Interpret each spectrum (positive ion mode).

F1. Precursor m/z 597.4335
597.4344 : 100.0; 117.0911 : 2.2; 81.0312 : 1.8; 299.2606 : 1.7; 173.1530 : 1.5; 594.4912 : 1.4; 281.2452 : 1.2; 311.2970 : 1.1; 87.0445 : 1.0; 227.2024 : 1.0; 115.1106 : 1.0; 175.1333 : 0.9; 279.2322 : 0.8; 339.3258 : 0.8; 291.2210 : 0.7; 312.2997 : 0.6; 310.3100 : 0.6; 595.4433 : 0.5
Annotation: Ion formula C32H62NaO8+; adduct and structure open. Another ion of the same compound would help confirm this. It comes off at 521 s.
Peaks:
- m/z 81.0312 C3H6NaO+
- m/z 87.0445 C4H7O2+
- m/z 117.0911 C6H13O2+
- m/z 173.1530 C10H21O2+
- m/z 175.1333 C9H19O3+
- m/z 279.2322 C18H31O2+
- m/z 281.2452 C16H34NaO2+
- m/z 339.3258 C22H43O2+
- m/z 597.4344 C32H62NaO8+ (precursor)

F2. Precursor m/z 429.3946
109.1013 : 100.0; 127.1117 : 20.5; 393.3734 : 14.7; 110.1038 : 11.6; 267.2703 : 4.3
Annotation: Ion C26H53O4+, likely [M+H]+ of C26H52O4; structure open. Likely class: Fatty Acyls. It comes off at 502 s.
Peaks:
- m/z 109.1013 C8H13+
- m/z 127.1117 C8H15O+
- m/z 393.3734 C26H49O2+ (loss of 2 H2O)

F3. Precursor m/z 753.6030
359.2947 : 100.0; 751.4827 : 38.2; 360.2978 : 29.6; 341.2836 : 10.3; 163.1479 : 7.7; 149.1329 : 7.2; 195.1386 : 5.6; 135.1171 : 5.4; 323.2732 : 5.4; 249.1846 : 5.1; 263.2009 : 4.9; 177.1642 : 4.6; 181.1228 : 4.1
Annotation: Ion formula C48H81O6+; adduct and structure open. It comes off at 376 s.
Peaks:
- m/z 135.1171 C10H15+
- m/z 149.1329 C11H17+
- m/z 163.1479 C12H19+
- m/z 177.1642 C13H21+
- m/z 181.1228 C11H17O2+
- m/z 195.1386 C12H19O2+
- m/z 249.1846 C16H25O2+
- m/z 263.2009 C17H27O2+
- m/z 323.2732 C24H35+
- m/z 341.2836 C24H37O+
- m/z 359.2947 C24H39O2+

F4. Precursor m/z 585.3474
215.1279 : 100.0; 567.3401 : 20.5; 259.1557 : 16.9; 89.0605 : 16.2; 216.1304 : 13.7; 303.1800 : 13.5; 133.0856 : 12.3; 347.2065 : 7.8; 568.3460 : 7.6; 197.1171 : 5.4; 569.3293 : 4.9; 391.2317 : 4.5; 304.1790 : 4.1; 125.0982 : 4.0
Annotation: Ion C27H53O13+, likely [M+H]+ of C27H52O13; structure open. It comes off at 235 s.
Ranked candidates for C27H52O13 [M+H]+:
- O=C(O)CCCCCCCC(=O)OCCOCCOCCOCCOCCOCCOCCOCCOCCO (in silico) (17%)
- O=C(CCCCCCCC(=O)OCCOCCOCCOCCOCCO)OCCOCCOCCOCCO (in silico) (4%)
- something else (79%)
Peaks:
- m/z 89.0605 C4H9O2+
- m/z 133.0856 C6H13O3+
- m/z 197.1171 C11H17O3+
- m/z 215.1279 C11H19O4+
- m/z 303.1800 C15H27O6+
- m/z 347.2065 C17H31O7+
- m/z 391.2317 C19H35O8+

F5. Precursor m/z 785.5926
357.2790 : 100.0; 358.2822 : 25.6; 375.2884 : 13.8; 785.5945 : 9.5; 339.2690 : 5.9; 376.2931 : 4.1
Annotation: Ion formula C48H81O8+; adduct and structure open. It comes off at 325 s.
Peaks:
- m/z 339.2690 C24H35O+
- m/z 357.2790 C24H37O2+
- m/z 785.5945 C48H81O8+ (precursor)

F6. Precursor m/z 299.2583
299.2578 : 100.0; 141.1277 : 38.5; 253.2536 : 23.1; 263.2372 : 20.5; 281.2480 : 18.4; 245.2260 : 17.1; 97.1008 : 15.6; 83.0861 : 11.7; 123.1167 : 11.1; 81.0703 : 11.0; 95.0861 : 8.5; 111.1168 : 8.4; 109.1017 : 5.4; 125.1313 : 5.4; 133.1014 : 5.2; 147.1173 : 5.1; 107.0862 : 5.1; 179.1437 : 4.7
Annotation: Ion formula C18H35O3+; adduct and structure open. It comes off at 399 s.
Peaks:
- m/z 81.0703 C6H9+
- m/z 83.0861 C6H11+
- m/z 95.0861 C7H11+
- m/z 97.1008 C7H13+
- m/z 107.0862 C8H11+
- m/z 109.1017 C8H13+
- m/z 111.1168 C8H15+
- m/z 123.1167 C9H15+
- m/z 133.1014 C10H13+
- m/z 141.1277 C9H17O+
- m/z 147.1173 C11H15+
- m/z 245.2260 C18H29+ (loss of 3 H2O)
- m/z 253.2536 C17H33O+ (loss of CH2O2)
- m/z 263.2372 C18H31O+ (loss of 2 H2O)
- m/z 281.2480 C18H33O2+ (loss of H2O)
- m/z 299.2578 C18H35O3+ (precursor)

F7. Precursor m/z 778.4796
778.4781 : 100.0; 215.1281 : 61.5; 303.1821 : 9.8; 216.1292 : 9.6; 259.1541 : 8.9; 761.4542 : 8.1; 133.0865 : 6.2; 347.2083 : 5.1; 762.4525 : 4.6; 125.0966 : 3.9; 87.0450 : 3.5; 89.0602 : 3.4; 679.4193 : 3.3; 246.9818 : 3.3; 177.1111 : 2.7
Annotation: Ion C35H72NO17+, likely [M+NH4]+ of C35H68O17; structure open. It comes off at 243 s.
Ranked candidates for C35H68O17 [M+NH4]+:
- O=C(O)CCCCCCCC(=O)OCCOCCOCCOCCOCCOCCOCCOCCOCCOCCOCCOCCOCCO (in silico) (20%)
- something else (80%)
Peaks:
- m/z 87.0450 C4H7O2+
- m/z 89.0602 C4H9O2+
- m/z 125.0966 C8H13O+
- m/z 133.0865 C6H13O3+
- m/z 215.1281 C11H19O4+
- m/z 259.1541 C13H23O5+
- m/z 761.4542 C35H69O17+ (loss of NH3)
- m/z 778.4781 C35H72NO17+ (precursor)

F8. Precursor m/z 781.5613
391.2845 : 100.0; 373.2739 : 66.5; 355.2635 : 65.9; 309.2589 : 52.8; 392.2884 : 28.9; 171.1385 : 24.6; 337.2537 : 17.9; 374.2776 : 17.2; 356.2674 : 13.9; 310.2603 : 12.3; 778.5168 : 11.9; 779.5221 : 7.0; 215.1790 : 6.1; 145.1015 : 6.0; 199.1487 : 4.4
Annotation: Ion formula C48H77O8+; adduct and structure open. It comes off at 305 s.
Peaks:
- m/z 145.1015 C11H13+
- m/z 171.1385 C10H19O2+
- m/z 199.1487 C15H19+
- m/z 215.1790 C16H23+
- m/z 309.2589 C23H33+
- m/z 337.2537 C24H33O+
- m/z 355.2635 C24H35O2+
- m/z 373.2739 C24H37O3+
- m/z 391.2845 C24H39O4+

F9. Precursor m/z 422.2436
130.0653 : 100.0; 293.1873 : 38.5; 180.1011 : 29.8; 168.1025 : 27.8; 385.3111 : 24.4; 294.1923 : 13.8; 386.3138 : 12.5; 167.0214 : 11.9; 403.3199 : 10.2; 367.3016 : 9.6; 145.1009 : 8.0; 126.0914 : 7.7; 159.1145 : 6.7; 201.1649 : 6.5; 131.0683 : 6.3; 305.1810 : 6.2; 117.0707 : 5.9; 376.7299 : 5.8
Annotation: Ion C25H32N3O3+, likely [M+H]+ of C25H31N3O3; structure open. It comes off at 275 s.
Peaks:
- m/z 117.0707 C9H9+
- m/z 126.0914 C7H12NO+
- m/z 130.0653 C9H8N+
- m/z 145.1009 C11H13+
- m/z 168.1025 C9H14NO2+
- m/z 180.1011 C10H14NO2+
- m/z 201.1649 C15H21+

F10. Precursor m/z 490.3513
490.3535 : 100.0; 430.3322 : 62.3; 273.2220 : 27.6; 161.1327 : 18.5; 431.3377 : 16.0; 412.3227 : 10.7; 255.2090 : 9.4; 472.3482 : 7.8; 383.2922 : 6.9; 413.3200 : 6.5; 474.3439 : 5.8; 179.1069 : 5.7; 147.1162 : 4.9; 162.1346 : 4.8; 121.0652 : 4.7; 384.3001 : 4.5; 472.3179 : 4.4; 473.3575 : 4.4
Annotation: Ion C29H48NO5+, likely [M+H]+ of C29H47NO5; structure open. It comes off at 264 s.
Ranked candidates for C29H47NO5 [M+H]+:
- CC(=O)OC1CC(CO)CNC12OC1CC3C4CCC5CC(O)CCC5(C)C4CCC3(C)C1C2C (in silico) (15%)
- CC(=O)OC1CCC2(C)C(CCC3C2CCC2(C)C3CC3OC4(NCC(CO)CC4O)C(C)C32)C1 (in silico) (3%)
- something else (82%)
Peaks:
- m/z 121.0652 C8H9O+
- m/z 147.1162 C11H15+
- m/z 161.1327 C12H17+
- m/z 179.1069 C11H15O2+
- m/z 273.2220 C19H29O+
- m/z 412.3227 C27H42NO2+ (loss of C2H6O3)
- m/z 430.3322 C27H44NO3+ (loss of C2H4O2)
- m/z 490.3535 C29H48NO5+ (precursor)

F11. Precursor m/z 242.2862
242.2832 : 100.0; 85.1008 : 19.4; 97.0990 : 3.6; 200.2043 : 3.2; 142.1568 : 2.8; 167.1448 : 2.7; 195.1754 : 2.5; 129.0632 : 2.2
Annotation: Ion formula C16H36N+; adduct and structure open. It comes off at 570 s.
Peaks:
- m/z 85.1008 C6H13+
- m/z 242.2832 C16H36N+ (precursor)

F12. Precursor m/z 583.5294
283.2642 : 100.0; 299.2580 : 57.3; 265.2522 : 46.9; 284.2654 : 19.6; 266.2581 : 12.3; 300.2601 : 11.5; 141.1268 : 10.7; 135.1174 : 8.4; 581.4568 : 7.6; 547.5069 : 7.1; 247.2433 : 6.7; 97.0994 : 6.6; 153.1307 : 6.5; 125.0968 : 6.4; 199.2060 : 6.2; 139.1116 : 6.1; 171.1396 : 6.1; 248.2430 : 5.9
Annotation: Ion C36H71O5+, likely [M+H]+ of C36H70O5; structure open. It comes off at 572 s.
Ranked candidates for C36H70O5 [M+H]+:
- 12-(12-hydroxyoctadecanoyloxy)octadecanoic acid, CCCCCCC(O)CCCCCCCCCCC(=O)OC(CCCCCC)CCCCCCCCCCC(=O)O (13%)
- 12-(7-hydroxyoctadecanoyloxy)octadecanoic acid, CCCCCCCCCCCC(O)CCCCCC(=O)OC(CCCCCC)CCCCCCCCCCC(=O)O (6%)
- something else (81%)
Peaks:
- m/z 125.0968 C8H13O+
- m/z 135.1174 C10H15+
- m/z 139.1116 C9H15O+
- m/z 141.1268 C9H17O+
- m/z 199.2060 C13H27O+
- m/z 265.2522 C18H33O+
- m/z 283.2642 C18H35O2+
- m/z 299.2580 C18H35O3+

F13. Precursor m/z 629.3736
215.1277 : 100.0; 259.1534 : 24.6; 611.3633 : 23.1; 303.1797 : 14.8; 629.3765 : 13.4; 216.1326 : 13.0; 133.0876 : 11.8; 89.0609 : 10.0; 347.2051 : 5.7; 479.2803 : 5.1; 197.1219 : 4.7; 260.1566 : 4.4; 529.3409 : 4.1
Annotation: Ion C29H57O14+, likely [M+H]+ of C29H56O14; structure open. It comes off at 236 s.
Ranked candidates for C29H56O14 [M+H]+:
- O=C(O)CCCCCCCC(=O)OCCOCCOCCOCCOCCOCCOCCOCCOCCOCCO (in silico) (20%)
- something else (80%)
Peaks:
- m/z 215.1277 C11H19O4+
- m/z 259.1534 C13H23O5+
- m/z 303.1797 C15H27O6+
- m/z 611.3633 C29H55O13+ (loss of H2O)
- m/z 629.3765 C29H57O14+ (precursor)

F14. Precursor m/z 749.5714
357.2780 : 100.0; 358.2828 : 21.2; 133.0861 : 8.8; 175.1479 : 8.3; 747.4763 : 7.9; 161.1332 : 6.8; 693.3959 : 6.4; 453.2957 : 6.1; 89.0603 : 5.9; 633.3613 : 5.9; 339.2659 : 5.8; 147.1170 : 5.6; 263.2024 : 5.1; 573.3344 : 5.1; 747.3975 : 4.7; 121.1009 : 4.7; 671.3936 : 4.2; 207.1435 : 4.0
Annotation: Ion formula C48H77O6+; adduct and structure open. It comes off at 404 s.
Peaks:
- m/z 121.1009 C9H13+
- m/z 147.1170 C11H15+
- m/z 161.1332 C12H17+
- m/z 175.1479 C13H19+
- m/z 357.2780 C24H37O2+

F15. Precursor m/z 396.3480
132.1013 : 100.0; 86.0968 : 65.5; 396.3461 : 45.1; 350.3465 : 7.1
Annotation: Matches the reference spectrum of FA 18:1 amide of leucine: C24H45NO3, ion [M+H]+. The chain is known only by its carbons and double bonds. It comes off at 459 s.
Peaks:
- m/z 86.0968 C5H12N+
- m/z 132.1013 C6H14NO2+
- m/z 396.3461 C24H46NO3+ (precursor)

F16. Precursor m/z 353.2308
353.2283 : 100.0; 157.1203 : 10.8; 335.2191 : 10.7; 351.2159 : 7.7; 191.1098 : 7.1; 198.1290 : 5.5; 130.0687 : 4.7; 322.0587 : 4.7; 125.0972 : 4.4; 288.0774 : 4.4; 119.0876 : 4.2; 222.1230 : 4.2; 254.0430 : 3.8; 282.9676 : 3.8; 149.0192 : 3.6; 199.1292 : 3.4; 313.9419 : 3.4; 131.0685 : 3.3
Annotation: Unknown. It comes off at 271 s.

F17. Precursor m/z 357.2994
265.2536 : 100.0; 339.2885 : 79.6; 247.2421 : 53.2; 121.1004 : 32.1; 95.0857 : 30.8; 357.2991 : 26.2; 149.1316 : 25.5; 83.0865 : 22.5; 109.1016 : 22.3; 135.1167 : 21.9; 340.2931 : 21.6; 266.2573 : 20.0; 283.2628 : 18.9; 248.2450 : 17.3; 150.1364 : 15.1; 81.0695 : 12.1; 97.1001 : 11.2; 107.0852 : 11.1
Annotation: Ion C21H41O4+, likely [M+H]+ of C21H40O4; structure open. Likely class: Glycerolipids. It comes off at 433 s.
Peaks:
- m/z 81.0695 C6H9+
- m/z 83.0865 C6H11+
- m/z 95.0857 C7H11+
- m/z 107.0852 C8H11+
- m/z 109.1016 C8H13+
- m/z 121.1004 C9H13+
- m/z 135.1167 C10H15+
- m/z 149.1316 C11H17+
- m/z 247.2421 C18H31+
- m/z 265.2536 C18H33O+ (loss of C3H8O3)
- m/z 283.2628 C18H35O2+ (loss of C3H6O2)
- m/z 357.2991 C21H41O4+ (precursor)

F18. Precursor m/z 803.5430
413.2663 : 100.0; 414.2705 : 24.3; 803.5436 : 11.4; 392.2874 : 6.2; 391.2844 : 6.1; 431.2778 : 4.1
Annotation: Ion formula C48H76NaO8+; adduct and structure open. It comes off at 306 s.
Peaks:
- m/z 391.2844 C24H39O4+
- m/z 413.2663 C24H38NaO4+
- m/z 431.2778 C24H40NaO5+
- m/z 803.5436 C48H76NaO8+ (precursor)

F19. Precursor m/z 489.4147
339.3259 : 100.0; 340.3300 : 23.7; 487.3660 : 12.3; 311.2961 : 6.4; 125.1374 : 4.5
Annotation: Ion C28H57O6+, likely [M+H]+ of C28H56O6; structure open. It comes off at 521 s.
Ranked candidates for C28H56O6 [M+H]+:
- CCCCCCCCCCCCCCCCCCCC(=O)OCCOCCOCCOCCO (in silico) (14%)
- CCCCCCCCC=CCCCCCCCCOCCOCCOCCOCCOCCO (3%)
- something else (83%)
Peaks:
- m/z 339.3259 C22H43O2+

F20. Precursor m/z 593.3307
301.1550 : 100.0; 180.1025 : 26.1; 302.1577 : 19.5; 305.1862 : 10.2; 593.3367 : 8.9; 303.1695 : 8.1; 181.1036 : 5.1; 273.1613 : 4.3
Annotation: Ion C33H45N4O6+, likely [M+H]+ of C33H44N4O6; structure open. It comes off at 367 s.
Ranked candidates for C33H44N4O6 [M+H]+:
- Urobilinogen, CCC1=C(C)C(Cc2[nH]c(Cc3[nH]c(CC4NC(=O)C(C)=C4CC)c(C)c3CCC(=O)O)c(CCC(=O)O)c2C)NC1=O (45%)
- something else (55%)
Peaks:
- m/z 180.1025 C10H14NO2+
- m/z 301.1550 C17H21N2O3+
- m/z 305.1862 C17H25N2O3+
- m/z 593.3367 C33H45N4O6+ (precursor)

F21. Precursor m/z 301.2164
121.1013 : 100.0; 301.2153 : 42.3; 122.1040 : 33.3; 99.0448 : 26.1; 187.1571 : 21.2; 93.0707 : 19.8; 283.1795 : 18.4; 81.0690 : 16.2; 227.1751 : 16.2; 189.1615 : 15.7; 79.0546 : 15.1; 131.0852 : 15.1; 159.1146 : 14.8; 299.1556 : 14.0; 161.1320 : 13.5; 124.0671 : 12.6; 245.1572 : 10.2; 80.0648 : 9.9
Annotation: Ion formula C20H29O2+; adduct and structure open. It comes off at 277 s.
Ranked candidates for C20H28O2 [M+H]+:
- 4-oxoretinol, CC(C=CC1=C(C)C(=O)CCC1(C)C)=CC=CC(C)=CCO (12%)
- COC(=O)C=C(C)C=CC=C(C)C=CC1=C(C)CCCC1C (6%)
- CC(C=CC1CC1C=CC1=C(C)CCCC1(C)C)=CC(=O)O (3%)
- something else (79%)
Peaks:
- m/z 79.0546 C6H7+
- m/z 81.0690 C6H9+
- m/z 93.0707 C7H9+
- m/z 99.0448 C5H7O2+
- m/z 121.1013 C9H13+
- m/z 131.0852 C10H11+
- m/z 161.1320 C12H17+
- m/z 301.2153 C20H29O2+ (precursor)

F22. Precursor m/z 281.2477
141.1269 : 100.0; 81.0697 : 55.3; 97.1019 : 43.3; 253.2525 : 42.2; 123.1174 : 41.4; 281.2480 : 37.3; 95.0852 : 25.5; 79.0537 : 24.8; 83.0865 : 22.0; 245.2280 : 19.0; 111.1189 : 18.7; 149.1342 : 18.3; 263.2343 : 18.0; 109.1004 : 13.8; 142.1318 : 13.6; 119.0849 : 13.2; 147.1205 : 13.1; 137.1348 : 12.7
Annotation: Ion formula C18H33O2+; adduct and structure open. It comes off at 398 s.
Peaks:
- m/z 79.0537 C6H7+
- m/z 81.0697 C6H9+
- m/z 83.0865 C6H11+
- m/z 95.0852 C7H11+
- m/z 97.1019 C7H13+
- m/z 109.1004 C8H13+
- m/z 119.0849 C9H11+
- m/z 123.1174 C9H15+
- m/z 141.1269 C9H17O+
- m/z 253.2525 C17H33O+ (loss of CO)
- m/z 281.2480 C18H33O2+ (precursor)

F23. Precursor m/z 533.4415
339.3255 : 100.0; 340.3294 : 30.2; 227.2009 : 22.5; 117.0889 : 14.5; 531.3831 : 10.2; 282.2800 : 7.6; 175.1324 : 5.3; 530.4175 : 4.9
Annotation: Ion C30H61O7+, likely [M+H]+ of C30H60O7; structure open. It comes off at 521 s.
Ranked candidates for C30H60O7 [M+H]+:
- CCCCCCCCCCCCCCCCCCCC(=O)OCCOCCOCCOCCOCCO (in silico) (15%)
- something else (85%)
Peaks:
- m/z 175.1324 C9H19O3+
- m/z 227.2009 C14H27O2+
- m/z 339.3255 C22H43O2+

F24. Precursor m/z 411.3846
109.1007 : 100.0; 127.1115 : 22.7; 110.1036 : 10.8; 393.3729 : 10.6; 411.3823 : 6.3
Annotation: Ion formula C26H51O3+; adduct and structure open. It comes off at 502 s.
Peaks:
- m/z 109.1007 C8H13+
- m/z 127.1115 C8H15O+
- m/z 393.3729 C26H49O2+ (loss of H2O)
- m/z 411.3823 C26H51O3+ (precursor)

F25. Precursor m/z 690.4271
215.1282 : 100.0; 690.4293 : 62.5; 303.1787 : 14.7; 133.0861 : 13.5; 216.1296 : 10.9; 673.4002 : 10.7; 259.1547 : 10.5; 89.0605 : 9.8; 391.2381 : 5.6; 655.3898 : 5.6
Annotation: Ion C31H64NO15+, likely [M+NH4]+ of C31H60O15; structure open. It comes off at 240 s.
Ranked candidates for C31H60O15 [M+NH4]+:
- O=C(O)CCCCCCCC(=O)OCCOCCOCCOCCOCCOCCOCCOCCOCCOCCOCCO (in silico) (19%)
- something else (81%)
Peaks:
- m/z 89.0605 C4H9O2+
- m/z 133.0861 C6H13O3+
- m/z 215.1282 C11H19O4+
- m/z 259.1547 C13H23O5+
- m/z 655.3898 C31H59O14+ (loss of H2O + NH3)
- m/z 673.4002 C31H61O15+ (loss of NH3)
- m/z 690.4293 C31H64NO15+ (precursor)

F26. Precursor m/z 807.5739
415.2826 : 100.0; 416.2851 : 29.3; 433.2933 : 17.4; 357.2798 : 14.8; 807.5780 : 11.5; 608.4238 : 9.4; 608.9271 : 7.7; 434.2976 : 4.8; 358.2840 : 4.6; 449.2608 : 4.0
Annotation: Ion formula C48H80NaO8+; adduct and structure open. Likely class: Steroids and steroid derivatives. It comes off at 323 s.
Peaks:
- m/z 357.2798 C24H37O2+
- m/z 415.2826 C24H40NaO4+
- m/z 433.2933 C24H42NaO5+
- m/z 807.5780 C48H80NaO8+ (precursor)

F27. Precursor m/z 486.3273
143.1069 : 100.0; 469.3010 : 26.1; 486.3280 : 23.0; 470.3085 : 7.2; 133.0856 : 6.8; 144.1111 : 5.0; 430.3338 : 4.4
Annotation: Ion C22H48NO10+, likely [M+NH4]+ of C22H44O10; structure open. It comes off at 256 s.
Ranked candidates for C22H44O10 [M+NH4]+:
- CCCCCC(=O)OCCOCCOCCOCCOCCOCCOCCOCCO (45%)
- something else (55%)
Peaks:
- m/z 133.0856 C6H13O3+
- m/z 143.1069 C8H15O2+
- m/z 469.3010 C22H45O10+ (loss of NH3)
- m/z 486.3280 C22H48NO10+ (precursor)

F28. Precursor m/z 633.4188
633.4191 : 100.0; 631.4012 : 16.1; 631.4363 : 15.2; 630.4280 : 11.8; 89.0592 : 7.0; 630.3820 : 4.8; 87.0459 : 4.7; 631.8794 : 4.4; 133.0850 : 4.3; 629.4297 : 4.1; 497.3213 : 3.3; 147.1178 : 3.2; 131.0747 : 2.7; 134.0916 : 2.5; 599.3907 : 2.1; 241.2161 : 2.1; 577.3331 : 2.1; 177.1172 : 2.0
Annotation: No confident match or formula. It comes off at 395 s.

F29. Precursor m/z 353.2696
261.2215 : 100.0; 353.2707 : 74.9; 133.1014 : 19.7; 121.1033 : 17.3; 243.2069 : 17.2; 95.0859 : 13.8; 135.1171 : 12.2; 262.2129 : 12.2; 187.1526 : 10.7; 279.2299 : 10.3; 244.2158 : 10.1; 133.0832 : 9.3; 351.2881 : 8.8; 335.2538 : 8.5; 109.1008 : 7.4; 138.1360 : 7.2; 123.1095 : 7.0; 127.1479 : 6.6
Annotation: Ion formula C21H37O4+; adduct and structure open. It comes off at 391 s.
Peaks:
- m/z 95.0859 C7H11+
- m/z 109.1008 C8H13+
- m/z 127.1479 C9H19+
- m/z 133.1014 C10H13+
- m/z 135.1171 C10H15+
- m/z 261.2215 C18H29O+ (loss of C3H8O3)
- m/z 353.2707 C21H37O4+ (precursor)

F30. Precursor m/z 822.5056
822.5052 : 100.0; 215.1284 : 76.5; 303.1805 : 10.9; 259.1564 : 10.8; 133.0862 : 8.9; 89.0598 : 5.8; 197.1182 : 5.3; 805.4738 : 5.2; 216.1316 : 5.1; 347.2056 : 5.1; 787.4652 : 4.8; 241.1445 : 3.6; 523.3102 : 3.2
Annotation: Ion C37H76NO18+, likely [M+NH4]+ of C37H72O18; structure open. It comes off at 244 s.
Ranked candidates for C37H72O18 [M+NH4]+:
- O=C(O)CCCCCCCC(=O)OCCOCCOCCOCCOCCOCCOCCOCCOCCOCCOCCOCCOCCOCCO (in silico) (17%)
- something else (83%)
Peaks:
- m/z 89.0598 C4H9O2+
- m/z 133.0862 C6H13O3+
- m/z 197.1182 C11H17O3+
- m/z 215.1284 C11H19O4+
- m/z 241.1445 C13H21O4+
- m/z 259.1564 C16H21NO2+•
- m/z 303.1805 C15H27O6+
- m/z 347.2056 C17H31O7+
- m/z 822.5052 C37H76NO18+ (precursor)

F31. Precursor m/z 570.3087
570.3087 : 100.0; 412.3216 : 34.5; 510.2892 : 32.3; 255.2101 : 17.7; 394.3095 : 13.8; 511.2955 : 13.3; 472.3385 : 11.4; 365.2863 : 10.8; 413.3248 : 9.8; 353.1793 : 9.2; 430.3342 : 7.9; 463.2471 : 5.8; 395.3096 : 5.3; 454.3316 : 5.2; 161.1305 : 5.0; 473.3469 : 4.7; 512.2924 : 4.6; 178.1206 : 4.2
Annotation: Ion C29H48NO8S+, likely [M+H]+ of C29H47NO8S; structure open. Likely class: Steroids and steroid derivatives. It comes off at 239 s.
Peaks:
- m/z 255.2101 C19H27+
- m/z 353.1793 C19H29O4S+
- m/z 394.3095 C27H40NO+
- m/z 412.3216 C27H42NO2+
- m/z 510.2892 C27H44NO6S+ (loss of C2H4O2)
- m/z 511.2955 C27H45NO6S+•
- m/z 570.3087 C29H48NO8S+ (precursor)

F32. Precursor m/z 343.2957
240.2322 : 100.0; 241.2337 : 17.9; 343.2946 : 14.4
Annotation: Ion formula C19H39N2O3+; adduct and structure open. It comes off at 282 s.
Peaks:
- m/z 240.2322 C15H30NO+
- m/z 343.2946 C19H39N2O3+ (precursor)

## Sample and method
Source: Homo sapiens
MS platform: maXis
Study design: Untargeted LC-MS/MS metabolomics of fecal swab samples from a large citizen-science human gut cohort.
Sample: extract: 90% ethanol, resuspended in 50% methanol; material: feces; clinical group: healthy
Study: AmericanGut3K dataset
Accession: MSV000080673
